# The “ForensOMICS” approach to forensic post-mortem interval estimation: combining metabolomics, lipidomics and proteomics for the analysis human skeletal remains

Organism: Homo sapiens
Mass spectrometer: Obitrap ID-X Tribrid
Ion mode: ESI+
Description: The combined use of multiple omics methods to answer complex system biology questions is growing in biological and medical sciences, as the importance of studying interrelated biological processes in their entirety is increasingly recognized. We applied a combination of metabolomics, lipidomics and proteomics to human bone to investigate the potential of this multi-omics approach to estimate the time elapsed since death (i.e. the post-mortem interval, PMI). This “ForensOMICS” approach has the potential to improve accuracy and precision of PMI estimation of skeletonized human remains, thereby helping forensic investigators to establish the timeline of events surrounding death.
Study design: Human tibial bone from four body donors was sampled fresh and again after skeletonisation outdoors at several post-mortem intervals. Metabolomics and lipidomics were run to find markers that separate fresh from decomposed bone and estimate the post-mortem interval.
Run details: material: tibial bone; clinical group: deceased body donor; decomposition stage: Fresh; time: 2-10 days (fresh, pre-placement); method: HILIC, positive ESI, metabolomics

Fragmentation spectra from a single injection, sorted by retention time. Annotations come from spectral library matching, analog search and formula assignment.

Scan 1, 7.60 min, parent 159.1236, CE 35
159.123 225 C6H15N4O+ precursor
152.185 144
142.097 291 C6H12N3O+ (NH3 lost)
138.159 151
132.824 171
113.107 585
100.075 999 C5H10NO+ (CH5N3 lost)
99.091 169 C5H11N2+ (CH4N2O lost)
88.021 146
86.096 208 C5H12N+ (CH3N3O lost)
72.080 277 C4H10N+ (C2H5N3O lost)
57.044 220 C2H5N2+
Call: C6H15N4O+; most likely C6H14N4O as [M+H]+. No structure assigned. Confidence 0.92.

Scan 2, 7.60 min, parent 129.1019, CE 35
129.102 829 C6H13N2O+ precursor
93.894 325
72.080 999 C4H10N+ (C2H3NO lost)
70.065 555 C4H8N+ (C2H5NO lost)
67.995 339
62.072 364
Call: Composition C6H13N2O+; not identified further. Confidence 1.00.

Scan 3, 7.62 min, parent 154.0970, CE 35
154.097 999 C7H12N3O+ precursor
137.070 148 C7H9N2O+ (NH3 lost)
126.102 213 C6H12N3+ (CO lost)
109.076 192 C6H9N2+ (CH3NO lost)
97.076 124 C5H9N2+ (C2H3NO lost)
95.060 223 C5H7N2+ (C2H5NO lost)
82.065 286 C5H8N+ (C2H4N2O lost)
70.065 357 C4H8N+ (C3H4N2O lost)
51.925 71
Call: C7H12N3O+; most likely C7H11N3O as [M+H]+. No structure assigned. Confidence 0.84.

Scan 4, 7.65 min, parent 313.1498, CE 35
313.150 28 C13H21N4O5+ precursor
296.780 23
295.140 212 C13H19N4O4+ (H2O lost)
285.100 23
199.071 68 C8H11N2O4+
181.060 104 C8H9N2O3+
171.076 86 C7H11N2O3+
143.081 24
142.049 239 C6H8NO3+
115.086 615 C5H11N2O+
114.054 346 C5H8NO2+
86.060 85 C4H8NO+
70.065 999 C4H8N+
68.049 46 C4H6N+
Call: Composition C13H21N4O5+; not identified further. Class: Carboxylic acids and derivatives. Confidence 1.00.

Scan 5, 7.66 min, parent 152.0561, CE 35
152.056 999 C5H6N5O+ precursor
135.030 75 C5H3N4O+ (NH3 lost)
134.045 33 C5H4N5+ (H2O lost)
128.045 164
110.034 251 C4H4N3O+ (CH2N2 lost)
109.050 26 C4H5N4+ (HNCO lost)
107.035 36 C4H3N4+ (CH3NO lost)
82.040 31 C3H4N3+ (C2H2N2O lost)
55.029 72 C2H3N2+ (C3H3N3O lost)
Call: Composition C5H6N5O+; not identified further. Class: Imidazopyrimidines. Confidence 1.00.

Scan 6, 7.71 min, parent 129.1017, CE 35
129.102 47 C6H13N2O+ precursor
70.065 999 C4H8N+ (C2H5NO lost)
Call: Composition C6H13N2O+; not identified further. Confidence 0.96.
Ranked candidates for C6H12N2O [M+H]+: N-pyrrolidin-3-ylacetamide, CC(=O)NC1CCNC1, p=0.14; 3-(aziridin-1-yl)butanamide, CC(CC(N)=O)N1CC1, p=0.03; none of these, p=0.83

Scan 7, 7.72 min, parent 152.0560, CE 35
152.056 999 C5H6N5O+ precursor
135.030 220 C5H3N4O+ (NH3 lost)
128.045 155
110.034 230 C4H4N3O+ (CH2N2 lost)
59.899 68
50.950 96
Call: Composition C5H6N5O+; not identified further. Confidence 1.00.

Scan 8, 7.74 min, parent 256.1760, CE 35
256.176 999 C11H22N5O2+ precursor
239.149 325 C11H19N4O2+ (NH3 lost)
197.128 180 C10H17N2O2+ (CH5N3 lost)
133.972 129
129.101 183 C6H13N2O+
114.102 160 C5H12N3+
98.059 771 C5H8NO+
89.059 164
74.943 123
72.080 500 C4H10N+
70.065 671 C4H8N+
Call: C11H22N5O2+; most likely C11H21N5O2 as [M+H]+. No structure assigned. Class: Carboxylic acids and derivatives. Confidence 0.96.
Ranked candidates for C11H21N5O2 [M+H]+: NC(N)=NCCCCNC(=O)C1CCCN1C=O, p=0.34; none of these, p=0.66

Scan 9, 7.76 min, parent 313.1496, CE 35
295.139 206 C13H19N4O4+ (H2O lost)
291.710 37
259.035 36
211.108 39
199.070 96 C8H11N2O4+
181.060 99 C8H9N2O3+
175.908 39
171.076 93 C7H11N2O3+
142.049 205 C6H8NO3+
115.086 687 C5H11N2O+
114.054 372 C5H8NO2+
86.060 73 C4H8NO+
70.065 999 C4H8N+
68.049 69 C4H6N+
Call: Composition C13H21N4O5+; not identified further. Class: Carboxylic acids and derivatives. Confidence 1.00.

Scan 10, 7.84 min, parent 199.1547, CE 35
199.155 999 C9H19N4O+ precursor
182.128 450 C9H16N3O+ (NH3 lost)
116.858 54
115.086 129 C5H11N2O+ (C4H8N2 lost)
114.065 52 C4H8N3O+ (C5H11N lost)
100.075 289 C5H10NO+ (C4H9N3 lost)
100.056 62
98.060 75 C5H8NO+
85.076 585 C4H9N2+
74.096 803 C4H12N+
72.080 164 C4H10N+
55.054 165 C4H7+
Call: C9H19N4O+; most likely C9H18N4O as [M+H]+. No structure assigned. Confidence 0.75.

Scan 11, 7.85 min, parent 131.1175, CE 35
131.117 192 C6H15N2O+ precursor
114.091 331 C6H12NO+ (NH3 lost)
104.057 176
89.115 336
86.096 827 C5H12N+ (CH3NO lost)
86.060 999 C4H8NO+ (C2H7N lost)
69.069 471 C5H9+ (CH6N2O lost)
58.065 312 C3H8N+ (C3H7NO lost)
58.028 197 C2H4NO+ (C4H11N lost)
Call: C6H15N2O+; most likely C6H14N2O as [M+H]+. No structure assigned. Class: Carboxylic acids and derivatives. Confidence 0.89.
Ranked candidates for C6H14N2O [M+H]+: N-(5-aminopentyl)formamide, NCCCCCNC=O, p=0.34; none of these, p=0.66

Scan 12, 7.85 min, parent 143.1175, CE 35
118.967 192
100.112 125 C6H14N+ (HNCO lost)
86.096 999 C5H12N+ (C2H3NO lost)
79.984 109
72.080 157 C4H10N+ (C3H5NO lost)
64.949 118
Call: Composition C7H15N2O+; not identified further. Possibly formed in the source. Confidence 1.00.

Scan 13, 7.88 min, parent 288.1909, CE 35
189.122 136 C8H17N2O3+ (C5H9NO lost)
189.096 94
176.902 96
157.097 98 C7H13N2O2+
132.101 163 C6H14NO2+
86.096 199 C5H12N+
72.080 999 C4H10N+
Call: C13H26N3O4+; most likely C13H25N3O4 as [M+H]+. No structure assigned. Class: Polypeptides. Confidence 0.97.
Ranked candidates for C13H25N3O4 [M+H]+: Val-Gly-Ile, CCC(C)C(NC(=O)CNC(=O)C(N)C(C)C)C(=O)O, p=0.36; Val-Gly-Leu, CC(C)CC(NC(=O)CNC(=O)C(N)C(C)C)C(=O)O, p=0.09; none of these, p=0.55

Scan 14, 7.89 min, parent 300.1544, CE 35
300.154 286 C13H22N3O5+ precursor
283.174 405
203.102 948 C8H15N2O4+ (C5H7NO lost)
170.137 182
162.798 205
133.085 499 C6H13O3+
115.883 172
89.059 999 C4H9O2+
86.060 540 C4H8NO+
70.065 688 C4H8N+
Call: C13H22N3O5+; most likely C13H21N3O5 as [M+H]+. No structure assigned. Confidence 0.98.

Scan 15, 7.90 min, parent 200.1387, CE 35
200.139 103 C9H18N3O2+ precursor
159.064 93
158.817 80
129.102 999 C6H13N2O+ (C3H5NO lost)
128.070 83 C6H10NO2+ (C3H8N2 lost)
95.034 90
72.080 453 C4H10N+
57.070 346 C4H9+
Call: Composition C9H18N3O2+; not identified further. Class: Carboxylic acids and derivatives. Confidence 0.98.

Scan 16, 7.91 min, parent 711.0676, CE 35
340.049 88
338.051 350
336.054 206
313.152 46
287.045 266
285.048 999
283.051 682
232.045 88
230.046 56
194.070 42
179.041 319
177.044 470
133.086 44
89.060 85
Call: Not annotated.

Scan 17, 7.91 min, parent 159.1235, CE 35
159.123 179 C6H15N4O+ precursor
142.097 53 C6H12N3O+ (NH3 lost)
100.075 999 C5H10NO+ (CH5N3 lost)
99.091 39
82.065 27
60.055 56
57.070 228 C4H9+
56.049 34
Call: C6H15N4O+; most likely C6H14N4O as [M+H]+. No structure assigned. Confidence 0.99.

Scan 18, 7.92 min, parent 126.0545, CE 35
126.054 999 C6H8NO2+ precursor
108.044 68 C6H6NO+ (H2O lost)
84.959 73
81.033 104 C5H5O+ (CH3NO lost)
80.049 49 C5H6N+ (CH2O2 lost)
71.012 86 C3H3O2+ (C3H5N lost)
70.065 59 C4H8N+ (C2O2 lost)
68.997 26 C3HO2+ (C3H7N lost)
57.033 26 C3H5O+ (C3H3NO lost)
56.964 58
56.049 64 C3H6N+ (C3H2O2 lost)
55.017 36 C3H3O+ (C3H5NO lost)
54.034 31 C3H4N+ (C3H4O2 lost)
53.038 96 C4H5+ (C2H3NO2 lost)
Call: C6H8NO2+; most likely C6H7NO2 as [M+H]+. No structure assigned. Confidence 0.78.
Ranked candidates for C6H7NO2 [M+H]+: 7-methyl-4H-1,4-oxazepin-5-one, CC1=CC(=O)NC=CO1, p=0.09; 2-methyl-4H-1,4-oxazepin-5-one, CC1=CNC(=O)C=CO1, p=0.06; Cc1occc(=O)c1N (in silico), p=0.04; 2-methyl-1,4-oxazepin-6-ol, CC1=CN=CC(O)=CO1, p=0.03; Cc1c(N)occc1=O (in silico), p=0.03; none of these, p=0.75

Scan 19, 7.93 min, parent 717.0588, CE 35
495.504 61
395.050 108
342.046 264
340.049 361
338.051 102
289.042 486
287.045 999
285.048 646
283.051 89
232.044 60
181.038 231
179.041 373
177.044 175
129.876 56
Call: Not annotated.

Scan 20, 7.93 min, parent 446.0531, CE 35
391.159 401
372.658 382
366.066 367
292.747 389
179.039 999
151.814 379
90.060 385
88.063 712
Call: Unknown.

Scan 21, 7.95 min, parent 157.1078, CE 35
157.108 342 C6H13N4O+ precursor
140.081 122 C6H10N3O+ (NH3 lost)
123.055 32
114.003 22
112.086 39
105.902 23
98.071 999 C4H8N3+ (C2H5NO lost)
97.076 59 C5H9N2+ (CH4N2O lost)
80.049 36
74.930 59
70.065 56 C4H8N+ (C2H5N3O lost)
56.049 41 C3H6N+
Call: Composition C6H13N4O+; not identified further. Confidence 0.99.
Ranked candidates for C6H12N4O [M+H]+: 3-(4,5-dihydro-1H-imidazol-2-ylamino)propanamide, NC(=O)CCNC1=NCCN1, p=0.15; NC(=O)CC1CCN=C(N)N1 (in silico), p=0.04; NC(=O)CCN1CCN=C1N (in silico), p=0.04; none of these, p=0.77

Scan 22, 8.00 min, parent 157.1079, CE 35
157.108 381 C6H13N4O+ precursor
140.081 76 C6H10N3O+ (NH3 lost)
98.071 999 C4H8N3+ (C2H5NO lost)
70.065 22
69.044 48 C3H5N2+ (C3H8N2O lost)
56.049 75 C3H6N+
55.054 26
Call: Composition C6H13N4O+; not identified further. Confidence 0.99.
Ranked candidates for C6H12N4O [M+H]+: 3-(4,5-dihydro-1H-imidazol-2-ylamino)propanamide, NC(=O)CCNC1=NCCN1, p=0.15; NC(=O)CC1CCN=C(N)N1 (in silico), p=0.04; NC(=O)CCN1CCN=C1N (in silico), p=0.04; none of these, p=0.77

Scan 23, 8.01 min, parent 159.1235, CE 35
159.123 139 C6H15N4O+ precursor
142.097 35
113.107 128
100.075 999 C5H10NO+ (CH5N3 lost)
99.091 51 C5H11N2+ (CH4N2O lost)
82.065 35
74.096 24
72.080 441 C4H10N+ (C2H5N3O lost)
60.055 54
58.065 25
57.070 195 C4H9+
56.049 31
55.054 23
Call: C6H15N4O+; most likely C6H14N4O as [M+H]+. No structure assigned. Confidence 0.96.

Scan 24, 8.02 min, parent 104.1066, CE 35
104.106 999 C5H14NO+ precursor
81.013 40
75.961 38
60.080 489 C3H10N+ (C2H4O lost)
58.065 261 C3H8N+ (C2H6O lost)
Call: Composition C5H14NO+; not identified further. Class: Organonitrogen compounds. Confidence 1.00.

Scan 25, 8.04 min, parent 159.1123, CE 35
159.112 613 C7H15N2O2+ precursor
113.107 342 C6H13N2+ (CH2O2 lost)
100.075 409 C5H10NO+ (C2H5NO lost)
74.096 77 C4H12N+ (C3H3NO2 lost)
72.080 999 C4H10N+ (C3H5NO2 lost)
70.065 110 C4H8N+ (C3H7NO2 lost)
60.055 21
58.065 22
57.069 73 C4H9+
56.049 31
Call: C7H15N2O2+; most likely C7H14N2O2 as [M+H]+. No structure assigned. Confidence 0.95.
Ranked candidates for C7H14N2O2 [M+H]+: CC(=O)C(=O)NCCCCN (in silico), p=0.09; 2-formamido-N,3-dimethylbutanamide, CNC(=O)C(NC=O)C(C)C, p=0.03; none of these, p=0.88

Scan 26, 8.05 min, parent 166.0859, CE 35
166.086 23 C9H12NO2+ precursor
131.049 26 C9H7O+ (H2O + NH3 lost)
120.080 999 C8H10N+ (CH2O2 lost)
107.049 21 C7H7O+ (C2H5NO lost)
103.054 247 C8H7+ (CH5NO2 lost)
95.049 22
93.069 39 C7H9+ (C2H3NO2 lost)
91.054 24 C7H7+ (C2H5NO2 lost)
79.054 25 C6H7+ (C3H5NO2 lost)
Call: Neutral formula C9H11NO2 ([M+H]+); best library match Phenylalanine, SMILES NC(Cc1ccccc1)C(=O)O. Belongs to Organic acids and derivatives / Carboxylic acids and derivatives.

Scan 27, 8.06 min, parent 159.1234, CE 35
113.107 397
100.075 487 C5H10NO+ (CH5N3 lost)
74.096 83 C4H12N+ (C2H3N3O lost)
72.080 999 C4H10N+ (C2H5N3O lost)
70.065 351 C4H8N+ (C2H7N3O lost)
67.951 31
57.070 97 C4H9+
Call: C6H15N4O+; most likely C6H14N4O as [M+H]+. No structure assigned. Confidence 0.97.

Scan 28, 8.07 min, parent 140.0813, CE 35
140.081 68 C6H10N3O+ precursor
123.055 999 C6H7N2O+ (NH3 lost)
116.971 50
99.055 37
95.060 357 C5H7N2+ (CH3NO lost)
81.044 964 C4H5N2+ (C2H5NO lost)
68.049 48 C4H6N+ (C2H4N2O lost)
57.934 78
54.034 37
Call: Composition C6H10N3O+; not identified further. Confidence 1.00.

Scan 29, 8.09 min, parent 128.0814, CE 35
128.081 480 C5H10N3O+ precursor
111.055 120 C5H7N2O+ (NH3 lost)
90.061 22
86.060 999 C4H8NO+ (CH2N2 lost)
85.889 21
83.060 62 C4H7N2+ (CH3NO lost)
69.033 137 C4H5O+ (CH5N3 lost)
56.049 30
Call: Composition C5H10N3O+; not identified further. Confidence 1.00.

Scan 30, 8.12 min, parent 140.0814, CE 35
123.055 999 C6H7N2O+ (NH3 lost)
116.971 353
115.092 186
95.060 294 C5H7N2+ (CH3NO lost)
81.093 188
81.044 778 C4H5N2+ (C2H5NO lost)
67.016 177
62.072 167
57.934 483
Call: C6H10N3O+; most likely C6H9N3O as [M+H]+. No structure assigned. Confidence 0.95.
Ranked candidates for C6H9N3O [M+H]+: 3-(1H-imidazol-5-yl)propanamide, NC(=O)CCc1cnc[nH]1, p=0.10; none of these, p=0.90

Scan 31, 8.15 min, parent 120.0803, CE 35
120.080 999 C8H10N+ precursor
118.065 31
105.044 85
103.054 953 C8H7+ (NH3 lost)
95.049 393
93.069 108 C7H9+ (HCN lost)
91.054 222 C7H7+ (CH3N lost)
77.038 129 C6H5+ (C2H5N lost)
Call: Composition C8H10N+; not identified further. Possibly formed in the source. Confidence 1.00.

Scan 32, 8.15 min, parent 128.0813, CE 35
128.081 357 C5H10N3O+ precursor
111.055 96 C5H7N2O+ (NH3 lost)
86.060 999 C4H8NO+ (CH2N2 lost)
83.060 46 C4H7N2+ (CH3NO lost)
69.033 119 C4H5O+ (CH5N3 lost)
56.049 31
Call: Composition C5H10N3O+; not identified further. Confidence 1.00.

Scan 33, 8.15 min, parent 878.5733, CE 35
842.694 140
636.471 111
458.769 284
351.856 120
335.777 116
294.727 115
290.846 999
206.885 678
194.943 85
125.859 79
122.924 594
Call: Unknown.
